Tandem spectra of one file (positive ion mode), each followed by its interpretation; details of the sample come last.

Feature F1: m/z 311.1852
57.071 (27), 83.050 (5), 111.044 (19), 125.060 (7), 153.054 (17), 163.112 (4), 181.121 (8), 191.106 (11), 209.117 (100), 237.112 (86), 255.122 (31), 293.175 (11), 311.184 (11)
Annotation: Composition C17H27O5+; not identified further. Confidence 0.99. It comes off at 319 s.
Peak assignments: 311.184: C17H27O5+ precursor; 293.175: C17H25O4+ (H2O lost); 255.122: C13H19O5+ (C4H8 lost); 237.112: C13H17O4+ (C4H10O lost); 209.117: C12H17O3+; 191.106: C12H15O2+; 163.112: C11H15O+; 153.054: C8H9O3+; 125.060: C7H9O2+; 111.044: C6H7O2+; 83.050: C5H7O+; 57.071: C4H9+

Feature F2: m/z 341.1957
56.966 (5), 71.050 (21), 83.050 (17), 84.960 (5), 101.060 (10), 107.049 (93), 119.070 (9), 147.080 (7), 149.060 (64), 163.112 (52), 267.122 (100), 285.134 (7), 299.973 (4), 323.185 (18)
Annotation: Composition C18H29O6+; not identified further. Class: Benzene and substituted derivatives. Confidence 1.00. It comes off at 327 s.
Peak assignments: 323.185: C18H27O5+ (H2O lost); 285.134: C14H21O6+ (C4H8 lost); 267.122: C14H19O5+ (C4H10O lost); 163.112: C11H15O+; 149.060: C9H9O2+; 147.080: C10H11O+; 119.070: C5H11O3+; 107.049: C7H7O+; 101.060: C5H9O2+; 83.050: C5H7O+; 71.050: C4H7O+

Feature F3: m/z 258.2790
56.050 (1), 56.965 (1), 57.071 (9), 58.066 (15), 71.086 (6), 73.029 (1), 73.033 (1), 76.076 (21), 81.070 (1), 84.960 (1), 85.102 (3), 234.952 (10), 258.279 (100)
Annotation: Ion C16H36NO+, likely [M+H]+ of C16H35NO; structure open. Confidence 0.97. It comes off at 329 s.
Peak assignments: 258.279: C16H36NO+ precursor; 85.102: C6H13+; 76.076: C3H10NO+; 71.086: C5H11+; 58.066: C3H8N+; 57.071: C4H9+; 56.050: C3H6N+

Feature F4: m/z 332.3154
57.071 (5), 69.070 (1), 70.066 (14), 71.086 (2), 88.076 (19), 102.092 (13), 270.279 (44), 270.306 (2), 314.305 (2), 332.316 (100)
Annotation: Composition C19H42NO3+; not identified further. Confidence 0.99. It comes off at 330 s.
Peak assignments: 332.316: C19H42NO3+ precursor; 314.305: C19H40NO2+ (H2O lost); 270.279: C17H36NO+ (C2H6O2 lost); 102.092: C5H12NO+; 88.076: C4H10NO+; 71.086: C5H11+; 70.066: C4H8N+; 57.071: C4H9+

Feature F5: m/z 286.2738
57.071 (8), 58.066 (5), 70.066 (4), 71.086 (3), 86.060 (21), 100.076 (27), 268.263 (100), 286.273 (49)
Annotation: Ion C17H36NO2+, likely [M+H]+ of C17H35NO2; structure open. Confidence 0.90. It comes off at 338 s.
Peak assignments: 286.273: C17H36NO2+ precursor; 268.263: C17H34NO+ (H2O lost); 100.076: C5H10NO+; 86.060: C4H8NO+; 70.066: C4H8N+; 58.066: C3H8N+; 57.071: C4H9+

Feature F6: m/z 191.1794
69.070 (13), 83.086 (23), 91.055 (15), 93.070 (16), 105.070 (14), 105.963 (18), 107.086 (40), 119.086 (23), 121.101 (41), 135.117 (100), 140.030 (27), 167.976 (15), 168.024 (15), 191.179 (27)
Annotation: Composition C14H23+; not identified further. Confidence 1.00. It comes off at 338 s.
Peak assignments: 191.179: C14H23+ precursor; 135.117: C10H15+ (C4H8 lost); 121.101: C9H13+ (C5H10 lost); 119.086: C9H11+ (C5H12 lost); 107.086: C8H11+ (C6H12 lost); 105.070: C8H9+ (C6H14 lost); 93.070: C7H9+ (C7H14 lost); 91.055: C7H7+; 83.086: C6H11+; 69.070: C5H9+

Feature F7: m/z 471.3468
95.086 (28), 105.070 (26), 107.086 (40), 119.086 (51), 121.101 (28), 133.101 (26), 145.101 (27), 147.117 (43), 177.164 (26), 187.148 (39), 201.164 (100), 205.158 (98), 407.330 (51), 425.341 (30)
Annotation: Composition C30H47O4+; not identified further. Confidence 1.00. It comes off at 340 s.
Peak assignments: 425.341: C29H45O2+ (CH2O2 lost); 407.330: C29H43O+ (CH2O2 + H2O lost); 205.158: C14H21O+; 201.164: C15H21+; 187.148: C14H19+; 177.164: C13H21+; 147.117: C11H15+; 145.101: C11H13+; 133.101: C10H13+; 121.101: C9H13+; 119.086: C9H11+; 107.086: C8H11+; 105.070: C8H9+; 95.086: C7H11+
Chance of each structure: euscaphic acid, CC1CCC2(C(=O)O)CCC3(C)C(=CCC4C5(C)CC(O)C(O)C(C)(C)C5CCC43C)C2C1(C)O as [M+H-H2O]+ 0.30; Goreishic acid I, CC1=C2C3=CCC4C5(C)CC(O)C(O)C(C)(C)C5CCC4(C)C3(C)CCC2(C(=O)O)CCC1C as [M+H]+ 0.04; 3-Oxopomolic acid, CC1CCC2(C(=O)O)CCC3(C)C(=CCC4C5(C)CCC(=O)C(C)(C)C5CCC43C)C2C1(C)O as [M+H]+ 0.03; none of these 0.63

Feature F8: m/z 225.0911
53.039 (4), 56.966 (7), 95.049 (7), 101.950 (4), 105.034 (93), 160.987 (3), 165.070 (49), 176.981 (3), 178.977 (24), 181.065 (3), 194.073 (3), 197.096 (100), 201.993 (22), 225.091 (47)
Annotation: Composition C15H13O2+; not identified further. Confidence 1.00. It comes off at 345 s.
Peak assignments: 225.091: C15H13O2+ precursor; 197.096: C14H13O+ (CO lost); 165.070: C13H9+ (C2H4O2 lost); 105.034: C7H5O+; 95.049: C6H7O+

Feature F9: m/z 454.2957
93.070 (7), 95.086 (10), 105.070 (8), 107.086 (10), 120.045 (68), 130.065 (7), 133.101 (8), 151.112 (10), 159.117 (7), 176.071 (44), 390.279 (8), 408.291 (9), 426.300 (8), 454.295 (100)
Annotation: Tentative composition C28H40NO4+. Confidence 0.78. It comes off at 347 s.
Peak assignments: 454.295: C28H40NO4+ precursor; 426.300: C27H40NO3+ (CO lost); 408.291: C27H38NO2+ (CH2O2 lost); 390.279: C27H36NO+ (CH2O2 + H2O lost); 176.071: C10H10NO2+; 159.117: C12H15+; 151.112: C10H15O+; 133.101: C10H13+; 130.065: C9H8N+; 120.045: C7H6NO+; 107.086: C8H11+; 105.070: C8H9+; 95.086: C7H11+; 93.070: C7H9+
Chance of each structure: CC(C)(O)C1CCC2(C)C(CCC3(C)C2CCC(CC(=O)c2ccccc2N)C3(C)C(=O)O)O1 as [M+H-H2O]+ 0.12; CC(C)(O)C1CCC2(C)C(CCC3(C)C2CCC2CC(=O)c4ccccc4NC(=O)C23C)O1 as [M+H]+ (in silico) 0.10; CC(C)(O)C1CCC2(C)C(CCC3(C)C2CCC2CC4(O)c5ccccc5N4C(=O)C23C)O1 as [M+H]+ (in silico) 0.04; none of these 0.74

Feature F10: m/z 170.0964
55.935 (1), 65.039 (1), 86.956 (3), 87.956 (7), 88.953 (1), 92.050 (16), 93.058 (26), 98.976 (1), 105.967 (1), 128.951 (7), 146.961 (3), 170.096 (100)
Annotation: Composition C12H12N+; not identified further. Confidence 1.00. It comes off at 348 s.
Peak assignments: 170.096: C12H12N+ precursor; 93.058: C6H7N+•; 92.050: C6H6N+ (C6H6 lost)

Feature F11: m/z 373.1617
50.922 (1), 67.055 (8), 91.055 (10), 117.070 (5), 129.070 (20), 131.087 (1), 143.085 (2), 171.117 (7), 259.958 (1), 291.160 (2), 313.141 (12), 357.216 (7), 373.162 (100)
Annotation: Ion C19H26NaO6+, likely [M+Na]+ of C19H26O6; structure open. Confidence 0.98. It comes off at 351 s.
Peak assignments: 373.162: C19H26NaO6+ precursor; 313.141: C17H22NaO4+ (C2H4O2 lost); 291.160: C17H23O4+ (C2H3NaO2 lost); 171.117: C13H15+; 143.085: C11H11+; 129.070: C10H9+; 117.070: C9H9+; 91.055: C7H7+; 67.055: C5H7+

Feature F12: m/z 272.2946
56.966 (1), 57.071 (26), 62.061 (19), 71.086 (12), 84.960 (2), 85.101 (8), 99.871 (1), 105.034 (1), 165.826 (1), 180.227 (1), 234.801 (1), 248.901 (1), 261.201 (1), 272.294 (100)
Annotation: Ion C17H38NO+, likely [M+H]+ of C17H37NO; structure open. Confidence 0.99. It comes off at 354 s.
Peak assignments: 272.294: C17H38NO+ precursor; 85.101: C6H13+; 71.086: C5H11+; 62.061: C2H8NO+; 57.071: C4H9+
Chance of each structure for C17H37NO [M+H]+: CCCCCCCCCCCCCC(C)NCCO (in silico) 0.12; 2-pentadecoxyethanamine, CCCCCCCCCCCCCCCOCCN 0.10; none of these 0.78

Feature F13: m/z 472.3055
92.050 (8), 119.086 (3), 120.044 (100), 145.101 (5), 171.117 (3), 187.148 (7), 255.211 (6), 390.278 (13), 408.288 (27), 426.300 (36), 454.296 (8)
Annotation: Composition C28H42NO5+; not identified further. Confidence 0.99. It comes off at 359 s.
Peak assignments: 454.296: C28H40NO4+ (H2O lost); 426.300: C27H40NO3+ (CH2O2 lost); 408.288: C24H40O5+•; 390.278: C27H36NO+ (CH6O4 lost); 255.211: C19H27+; 187.148: C14H19+; 145.101: C11H13+; 120.044: C7H6NO+; 92.050: C6H6N+

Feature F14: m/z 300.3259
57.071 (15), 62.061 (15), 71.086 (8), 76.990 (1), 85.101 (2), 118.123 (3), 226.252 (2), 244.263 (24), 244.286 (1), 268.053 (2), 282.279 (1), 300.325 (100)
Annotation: Composition C19H42NO+; not identified further. Confidence 1.00. It comes off at 362 s.
Peak assignments: 300.325: C19H42NO+ precursor; 244.263: C15H34NO+ (C4H8 lost); 226.252: C15H32N+ (C4H10O lost); 118.123: C6H16NO+; 85.101: C6H13+; 71.086: C5H11+; 62.061: C2H8NO+; 57.071: C4H9+

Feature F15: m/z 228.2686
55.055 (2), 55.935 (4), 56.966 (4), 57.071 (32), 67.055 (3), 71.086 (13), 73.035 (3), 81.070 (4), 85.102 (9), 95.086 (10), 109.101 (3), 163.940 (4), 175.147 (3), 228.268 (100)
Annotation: Composition C15H34N+; not identified further. Confidence 1.00. It comes off at 362 s.
Peak assignments: 228.268: C15H34N+ precursor; 85.102: C6H13+; 71.086: C5H11+; 57.071: C4H9+; 55.055: C4H7+

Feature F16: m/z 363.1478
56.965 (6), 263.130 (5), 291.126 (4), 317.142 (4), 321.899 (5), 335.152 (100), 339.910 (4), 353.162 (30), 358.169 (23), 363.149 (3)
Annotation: Unknown. It comes off at 365 s.

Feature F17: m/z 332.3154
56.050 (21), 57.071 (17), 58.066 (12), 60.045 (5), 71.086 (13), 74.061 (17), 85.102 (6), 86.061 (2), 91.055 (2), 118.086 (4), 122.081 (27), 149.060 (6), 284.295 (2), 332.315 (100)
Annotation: Composition C19H42NO3+; not identified further. Confidence 0.95. It comes off at 366 s.
Peak assignments: 332.315: C19H42NO3+ precursor; 284.295: C18H38NO+ (CH4O2 lost); 122.081: C4H12NO3+; 118.086: C5H12NO2+; 91.055: C7H7+; 86.061: C4H8NO+; 85.102: C6H13+; 74.061: C3H8NO+; 71.086: C5H11+; 60.045: C2H6NO+; 58.066: C3H8N+; 57.071: C4H9+; 56.050: C3H6N+
Chance of each structure for C19H42NO3 [M]+: CCCCCCCCCCCCCCC[N+](O)(CCO)CCO (in silico) 0.15; none of these 0.85

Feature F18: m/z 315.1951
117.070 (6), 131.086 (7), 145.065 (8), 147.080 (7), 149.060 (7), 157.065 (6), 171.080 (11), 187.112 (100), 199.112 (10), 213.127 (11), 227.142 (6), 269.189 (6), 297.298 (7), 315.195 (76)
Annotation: [M+H]+ of 1,4a-dimethyl-9-oxo-7-propan-2-yl-3,4,10,10a-tetrahydro-2H-phenanthrene-1-carboxylic acid (C20H26O3); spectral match. CC(C)c1ccc2c(c1)C(=O)CC1C(C)(C(=O)O)CCCC21C. It comes off at 370 s.
Peak assignments: 315.195: C20H27O3+ precursor; 227.142: C16H19O+ (C4H8O2 lost); 213.127: C15H17O+; 199.112: C14H15O+; 187.112: C13H15O+; 171.080: C12H11O+; 157.065: C11H9O+; 147.080: C10H11O+; 145.065: C10H9O+; 131.086: C10H11+; 117.070: C9H9+

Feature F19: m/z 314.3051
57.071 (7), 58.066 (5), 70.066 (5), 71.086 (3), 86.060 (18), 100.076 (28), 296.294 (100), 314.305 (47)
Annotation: Ion C19H40NO2+, likely [M+H]+ of C19H39NO2; structure open. Confidence 0.88. It comes off at 379 s.
Peak assignments: 314.305: C19H40NO2+ precursor; 296.294: C19H38NO+ (H2O lost); 100.076: C5H10NO+; 86.060: C4H8NO+; 70.066: C4H8N+; 58.066: C3H8N+; 57.071: C4H9+

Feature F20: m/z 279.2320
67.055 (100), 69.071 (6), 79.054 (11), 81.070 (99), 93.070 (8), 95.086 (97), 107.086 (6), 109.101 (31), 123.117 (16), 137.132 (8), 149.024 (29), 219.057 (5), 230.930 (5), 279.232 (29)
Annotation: Composition C18H31O2+; not identified further. Confidence 1.00. It comes off at 383 s.
Peak assignments: 279.232: C18H31O2+ precursor; 137.132: C10H17+; 123.117: C9H15+; 109.101: C8H13+; 107.086: C8H11+; 95.086: C7H11+; 93.070: C7H9+; 81.070: C6H9+; 79.054: C6H7+; 69.071: C5H9+; 67.055: C5H7+

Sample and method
Mass spectrometer: Q Exactive Plus
Study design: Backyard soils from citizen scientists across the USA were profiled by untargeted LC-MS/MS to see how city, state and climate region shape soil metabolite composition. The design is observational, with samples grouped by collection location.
This injection: method: C18 reverse phase, positive mode, Q Exactive Plus; state: OK; material: backyard soil; setting: city: Oklahoma City; extract: methanol/dichloromethane/ethyl acetate/acetonitrile 1:1:1:1
Title: Universtiy of Oklahoma USA soils 2019
